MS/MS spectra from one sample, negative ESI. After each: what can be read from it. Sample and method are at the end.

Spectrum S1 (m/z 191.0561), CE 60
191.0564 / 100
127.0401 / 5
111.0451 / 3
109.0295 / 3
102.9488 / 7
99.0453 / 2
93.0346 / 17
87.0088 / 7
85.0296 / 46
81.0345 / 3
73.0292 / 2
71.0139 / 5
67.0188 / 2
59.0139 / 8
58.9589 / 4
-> Neutral formula C7H12O6 ([M-H]-); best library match Quinic acid, SMILES O=C(O)C1(O)CC(O)C(O)C(O)C1. Regioisomers cannot be ruled out by MS2. (Organic oxygen compounds / Organooxygen compounds). Retention time: 12.0 min.
Annotated peaks: m/z 59.0139 C2H3O2- acetate or sugar cross-ring ion; m/z 67.0188 C4H3O-; m/z 71.0139 C3H3O2-; m/z 73.0292 C3H5O2-; m/z 81.0345 C5H5O-; m/z 85.0296 C4H5O2-; m/z 87.0088 C3H3O3-; m/z 93.0346 C6H5O-; m/z 99.0453 C5H7O2-; m/z 109.0295 C6H5O2-; m/z 111.0451 C6H7O2-; m/z 127.0401 C6H7O3-; m/z 191.0564 precursor

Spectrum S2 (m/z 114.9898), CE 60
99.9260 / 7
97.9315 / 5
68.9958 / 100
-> Unassigned. Retention time: 12.0 min.

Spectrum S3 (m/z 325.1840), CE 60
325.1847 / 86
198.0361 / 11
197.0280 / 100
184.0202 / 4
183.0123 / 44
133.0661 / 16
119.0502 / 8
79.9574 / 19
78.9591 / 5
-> Ion C18H29O3S-, likely [M-H]- of C18H30O3S; structure open. Class: Benzene and substituted derivatives. Retention time: 12.1 min.
Annotated peaks: m/z 119.0502 C8H7O-; m/z 133.0661 C9H9O-; m/z 183.0123 C8H7O3S-; m/z 197.0280 C9H9O3S-; m/z 198.0361 C9H10O3S-•; m/z 325.1847 precursor
Chance of each structure for C18H30O3S [M-H]-: 0.13 4-dodecan-3-ylbenzenesulfonic acid, CCCCCCCCCC(CC)c1ccc(S(=O)(=O)O)cc1; 0.87 not listed

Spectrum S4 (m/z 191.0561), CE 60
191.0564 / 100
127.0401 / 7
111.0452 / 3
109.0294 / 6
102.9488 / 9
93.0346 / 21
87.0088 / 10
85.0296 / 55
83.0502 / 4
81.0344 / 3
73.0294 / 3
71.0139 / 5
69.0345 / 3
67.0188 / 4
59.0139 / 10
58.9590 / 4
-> C7H12O6, seen as [M-H]-. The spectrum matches Quinic acid, O=C(O)C1(O)CC(O)C(O)C(O)C1 (MSI level 2). Class: Organooxygen compounds. Retention time: 12.1 min.
Annotated peaks: m/z 59.0139 C2H3O2- acetate or sugar cross-ring ion; m/z 67.0188 C4H3O-; m/z 69.0345 C4H5O-; m/z 71.0139 C3H3O2-; m/z 73.0294 C3H5O2-; m/z 81.0344 C5H5O-; m/z 83.0502 C5H7O-; m/z 85.0296 C4H5O2-; m/z 87.0088 C3H3O3-; m/z 93.0346 C6H5O-; m/z 109.0294 C6H5O2-; m/z 111.0452 C6H7O2-; m/z 127.0401 C6H7O3-; m/z 191.0564 precursor

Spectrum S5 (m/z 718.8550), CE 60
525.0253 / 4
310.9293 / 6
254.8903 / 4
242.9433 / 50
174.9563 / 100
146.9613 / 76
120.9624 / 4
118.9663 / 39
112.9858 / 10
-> Unknown. Retention time: 12.1 min.

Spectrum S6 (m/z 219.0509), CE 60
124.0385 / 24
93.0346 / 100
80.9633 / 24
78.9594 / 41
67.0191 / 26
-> Ion formula C8H11O7-; adduct and structure open. Retention time: 12.2 min.
Annotated peaks: m/z 67.0191 C4H3O-; m/z 93.0346 C6H5O-

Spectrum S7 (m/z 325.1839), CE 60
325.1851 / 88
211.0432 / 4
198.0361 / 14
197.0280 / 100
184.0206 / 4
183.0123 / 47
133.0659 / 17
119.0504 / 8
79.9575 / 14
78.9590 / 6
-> Ion C18H29O3S-, likely [M-H]- of C18H30O3S; structure open. Class: Benzene and substituted derivatives. Retention time: 12.2 min.
Annotated peaks: m/z 119.0504 C8H7O-; m/z 133.0659 C9H9O-; m/z 183.0123 C8H7O3S-; m/z 197.0280 C9H9O3S-; m/z 198.0361 C9H10O3S-•; m/z 211.0432 C10H11O3S-; m/z 325.1851 precursor
Chance of each structure for C18H30O3S [M-H]-: 0.13 4-dodecan-3-ylbenzenesulfonic acid, CCCCCCCCCC(CC)c1ccc(S(=O)(=O)O)cc1; 0.87 not listed

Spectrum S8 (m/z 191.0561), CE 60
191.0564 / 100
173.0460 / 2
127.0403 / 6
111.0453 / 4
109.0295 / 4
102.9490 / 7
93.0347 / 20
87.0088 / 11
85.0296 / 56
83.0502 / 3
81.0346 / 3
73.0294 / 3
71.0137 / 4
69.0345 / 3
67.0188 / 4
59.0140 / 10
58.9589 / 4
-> [M-H]-, C7H12O6, C1(O)CC(O)(C(=O)O)CC(O)C1O, Quinic acid [level 2] Regioisomers cannot be ruled out by MS2. (Organooxygen compounds). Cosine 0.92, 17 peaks. Retention time: 12.3 min.
Annotated peaks: m/z 59.0140 C2H3O2- acetate or sugar cross-ring ion; m/z 67.0188 C4H3O-; m/z 69.0345 C4H5O-; m/z 71.0137 C3H3O2-; m/z 73.0294 C3H5O2-; m/z 81.0346 C5H5O-; m/z 83.0502 C5H7O-; m/z 85.0296 C4H5O2-; m/z 87.0088 C3H3O3-; m/z 93.0347 C6H5O-; m/z 109.0295 C6H5O2-; m/z 111.0453 C6H7O2-; m/z 127.0403 C6H7O3-; m/z 173.0460 C7H9O5-; m/z 191.0564 precursor

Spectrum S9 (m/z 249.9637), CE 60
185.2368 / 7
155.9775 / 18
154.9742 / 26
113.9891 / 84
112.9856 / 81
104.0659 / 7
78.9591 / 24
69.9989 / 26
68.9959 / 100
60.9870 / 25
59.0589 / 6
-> No confident match or formula. Retention time: 12.3 min.

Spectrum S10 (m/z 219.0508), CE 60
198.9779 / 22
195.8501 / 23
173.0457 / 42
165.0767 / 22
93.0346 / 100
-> Ion formula C8H11O7-; adduct and structure open. Retention time: 12.3 min.
Annotated peaks: m/z 93.0346 C6H5O-; m/z 173.0457 C7H9O5-

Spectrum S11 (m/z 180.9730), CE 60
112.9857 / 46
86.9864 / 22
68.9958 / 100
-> Unassigned. Retention time: 12.4 min.

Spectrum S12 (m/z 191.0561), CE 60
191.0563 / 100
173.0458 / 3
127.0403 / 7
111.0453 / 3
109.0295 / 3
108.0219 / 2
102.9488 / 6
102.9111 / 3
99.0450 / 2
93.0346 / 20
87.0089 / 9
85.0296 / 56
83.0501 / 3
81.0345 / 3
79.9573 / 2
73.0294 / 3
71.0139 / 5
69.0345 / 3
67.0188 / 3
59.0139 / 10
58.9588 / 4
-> Quinic acid, C7H12O6, [M-H]-, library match (level 2). SMILES O=C(O)C1(O)CC(O)C(O)C(O)C1. Belongs to Organooxygen compounds. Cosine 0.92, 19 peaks. Retention time: 12.4 min.
Annotated peaks: m/z 59.0139 C2H3O2- acetate or sugar cross-ring ion; m/z 67.0188 C4H3O-; m/z 69.0345 C4H5O-; m/z 71.0139 C3H3O2-; m/z 73.0294 C3H5O2-; m/z 81.0345 C5H5O-; m/z 83.0501 C5H7O-; m/z 85.0296 C4H5O2-; m/z 87.0089 C3H3O3-; m/z 93.0346 C6H5O-; m/z 99.0450 C5H7O2-; m/z 109.0295 C6H5O2-; m/z 111.0453 C6H7O2-; m/z 127.0403 C6H7O3-; m/z 173.0458 C7H9O5-; m/z 191.0563 precursor

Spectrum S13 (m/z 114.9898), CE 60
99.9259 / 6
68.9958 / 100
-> Unassigned. Retention time: 12.5 min.

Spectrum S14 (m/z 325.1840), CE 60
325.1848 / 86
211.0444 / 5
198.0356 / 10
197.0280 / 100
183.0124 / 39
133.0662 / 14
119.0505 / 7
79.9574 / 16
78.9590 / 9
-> Ion C18H29O3S-, likely [M-H]- of C18H30O3S; structure open. Class: Benzene and substituted derivatives. Retention time: 12.5 min.
Annotated peaks: m/z 119.0505 C8H7O-; m/z 133.0662 C9H9O-; m/z 183.0124 C8H7O3S-; m/z 197.0280 C9H9O3S-; m/z 198.0356 C9H10O3S-•; m/z 211.0444 C10H11O3S-; m/z 325.1848 precursor
Chance of each structure for C18H30O3S [M-H]-: 0.13 4-dodecan-3-ylbenzenesulfonic acid, CCCCCCCCCC(CC)c1ccc(S(=O)(=O)O)cc1; 0.87 not listed

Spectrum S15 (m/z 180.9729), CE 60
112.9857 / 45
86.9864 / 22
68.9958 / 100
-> No annotation. Retention time: 12.6 min.

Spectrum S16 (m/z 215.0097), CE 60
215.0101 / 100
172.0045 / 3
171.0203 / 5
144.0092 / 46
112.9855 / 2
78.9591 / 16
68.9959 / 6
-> Ion C10H3N2O4-, likely [M-H]- of C10H4N2O4; structure open. Retention time: 12.6 min.
Chance of each structure for C10H4N2O4 [M-H]-: 0.49 pyrrolo[3,4-f]isoindole-1,3,5,7-tetrone, O=c1[nH]c(=O)c2cc3c(=O)[nH]c(=O)c3cc12; 0.11 pyrrolo[3,4-e]isoindole-1,3,6,8-tetrone, O=c1[nH]c(=O)c2c1ccc1c(=O)[nH]c(=O)c12; 0.04 3,5-diiminofuro[3,4-f][2]benzofuran-1,7-dione, N=c1oc(=O)c2cc3c(=O)oc(=N)c3cc12; 0.36 not listed

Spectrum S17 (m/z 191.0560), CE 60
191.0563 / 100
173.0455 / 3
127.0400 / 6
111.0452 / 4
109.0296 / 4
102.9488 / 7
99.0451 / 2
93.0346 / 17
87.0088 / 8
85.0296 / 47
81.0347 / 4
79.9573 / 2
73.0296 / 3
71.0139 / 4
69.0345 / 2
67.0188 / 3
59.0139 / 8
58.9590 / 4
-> Level 2: Quinic acid | C7H12O6 | [M-H]- | O=C(O)C1(O)CC(O)C(O)C(O)C1. Class: Organic oxygen compounds / Organooxygen compounds. Retention time: 12.6 min.
Annotated peaks: m/z 59.0139 C2H3O2- acetate or sugar cross-ring ion; m/z 67.0188 C4H3O-; m/z 69.0345 C4H5O-; m/z 71.0139 C3H3O2-; m/z 73.0296 C3H5O2-; m/z 81.0347 C5H5O-; m/z 85.0296 C4H5O2-; m/z 87.0088 C3H3O3-; m/z 93.0346 C6H5O-; m/z 99.0451 C5H7O2-; m/z 109.0296 C6H5O2-; m/z 111.0452 C6H7O2-; m/z 127.0400 C6H7O3-; m/z 173.0455 C7H9O5-; m/z 191.0563 precursor

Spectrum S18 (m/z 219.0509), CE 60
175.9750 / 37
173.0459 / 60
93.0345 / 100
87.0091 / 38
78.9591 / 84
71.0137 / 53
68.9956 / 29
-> Ion formula C8H11O7-; adduct and structure open. Retention time: 12.6 min.
Annotated peaks: m/z 71.0137 C3H3O2-; m/z 87.0091 C3H3O3-; m/z 93.0345 C6H5O-; m/z 173.0459 C7H9O5-

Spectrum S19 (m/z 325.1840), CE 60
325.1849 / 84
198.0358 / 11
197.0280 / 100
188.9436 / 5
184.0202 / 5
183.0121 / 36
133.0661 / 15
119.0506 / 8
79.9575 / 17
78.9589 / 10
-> Ion C18H29O3S-, likely [M-H]- of C18H30O3S; structure open. Class: Benzene and substituted derivatives. Retention time: 12.7 min.
Annotated peaks: m/z 119.0506 C8H7O-; m/z 133.0661 C9H9O-; m/z 183.0121 C8H7O3S-; m/z 197.0280 C9H9O3S-; m/z 198.0358 C9H10O3S-•; m/z 325.1849 precursor
Chance of each structure for C18H30O3S [M-H]-: 0.13 4-dodecan-3-ylbenzenesulfonic acid, CCCCCCCCCC(CC)c1ccc(S(=O)(=O)O)cc1; 0.87 not listed

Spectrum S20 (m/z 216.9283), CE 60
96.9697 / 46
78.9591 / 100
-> Unknown. Retention time: 12.7 min.

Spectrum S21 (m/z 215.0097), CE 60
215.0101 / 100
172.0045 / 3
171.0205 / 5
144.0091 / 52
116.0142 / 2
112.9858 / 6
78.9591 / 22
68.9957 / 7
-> Ion C10H3N2O4-, likely [M-H]- of C10H4N2O4; structure open. Retention time: 12.7 min.
Chance of each structure for C10H4N2O4 [M-H]-: 0.49 pyrrolo[3,4-f]isoindole-1,3,5,7-tetrone, O=c1[nH]c(=O)c2cc3c(=O)[nH]c(=O)c3cc12; 0.11 pyrrolo[3,4-e]isoindole-1,3,6,8-tetrone, O=c1[nH]c(=O)c2c1ccc1c(=O)[nH]c(=O)c12; 0.04 3,5-diiminofuro[3,4-f][2]benzofuran-1,7-dione, N=c1oc(=O)c2cc3c(=O)oc(=N)c3cc12; 0.36 not listed

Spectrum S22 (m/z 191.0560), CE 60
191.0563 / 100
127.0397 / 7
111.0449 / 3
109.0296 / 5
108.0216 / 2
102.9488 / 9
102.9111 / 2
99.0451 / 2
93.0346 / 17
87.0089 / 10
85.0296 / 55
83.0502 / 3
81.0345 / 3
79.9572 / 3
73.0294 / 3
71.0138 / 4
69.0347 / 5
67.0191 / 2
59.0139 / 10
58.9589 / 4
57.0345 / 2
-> [M-H]-, C7H12O6, OC1(C(=O)O)CC(O)C(O)C(O)C1, Quinic acid [level 2]. Class: Organic oxygen compounds > Organooxygen compounds. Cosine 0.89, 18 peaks. Retention time: 12.7 min.
Annotated peaks: m/z 57.0345 C3H5O-; m/z 59.0139 C2H3O2- acetate or sugar cross-ring ion; m/z 67.0191 C4H3O-; m/z 69.0347 C4H5O-; m/z 71.0138 C3H3O2-; m/z 73.0294 C3H5O2-; m/z 81.0345 C5H5O-; m/z 83.0502 C5H7O-; m/z 85.0296 C4H5O2-; m/z 87.0089 C3H3O3-; m/z 93.0346 C6H5O-; m/z 99.0451 C5H7O2-; m/z 109.0296 C6H5O2-; m/z 111.0449 C6H7O2-; m/z 127.0397 C6H7O3-; m/z 191.0563 precursor

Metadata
Organism: Quercus ilex
Acquired on: Thermo Q Exactive Orbitrap
Sample metadata: treatment: combined stress (P. cinnamomi inoculation plus drought); material: leaf; method: negative mode; time: day 12; chromatography: Reversed phase; ACQUITY UPLC BEH C18 (100 x 2.1mm,1.7um)
Study: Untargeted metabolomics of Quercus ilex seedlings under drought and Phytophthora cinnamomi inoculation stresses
